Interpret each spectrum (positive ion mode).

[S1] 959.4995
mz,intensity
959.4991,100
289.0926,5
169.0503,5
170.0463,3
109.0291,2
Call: Likely formula C49H76O17 ([M+Na]+, ion C49H76NaO17+). Another ion of the same compound would help confirm this. RT = 6.6 min.
Fragment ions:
  m/z 959.4991 C49H76NaO17+ precursor
  m/z 289.0926 C12H17O8+
  m/z 169.0503 C8H9O4+
  m/z 109.0291 C6H5O2+

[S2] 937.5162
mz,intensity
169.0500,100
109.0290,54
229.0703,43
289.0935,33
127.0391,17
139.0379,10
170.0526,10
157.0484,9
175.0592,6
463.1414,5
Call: Composition C49H77O17+; not identified further. RT = 6.6 min.
Fragment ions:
  m/z 229.0703 C10H13O6+
  m/z 169.0500 C8H9O4+
  m/z 127.0391 C6H7O3+
  m/z 109.0290 C6H5O2+

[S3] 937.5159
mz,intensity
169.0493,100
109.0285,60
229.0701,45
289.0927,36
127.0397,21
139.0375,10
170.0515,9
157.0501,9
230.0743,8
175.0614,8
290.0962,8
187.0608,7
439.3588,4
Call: Composition C49H77O17+; not identified further. RT = 6.6 min.
Fragment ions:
  m/z 439.3588 C30H47O2+
  m/z 289.0927 C12H17O8+
  m/z 229.0701 C10H13O6+
  m/z 187.0608 C8H11O5+
  m/z 169.0493 C8H9O4+
  m/z 157.0501 C7H9O4+
  m/z 127.0397 C6H7O3+
  m/z 109.0285 C6H5O2+

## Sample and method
Organism or sample type: Acinonyx jubatus
Instrument: maXis
Time: DAY 15
Health: healthy
Material: feces
Method: C18 positive ESI maXis
Treatment: diet change to new meat diet
Data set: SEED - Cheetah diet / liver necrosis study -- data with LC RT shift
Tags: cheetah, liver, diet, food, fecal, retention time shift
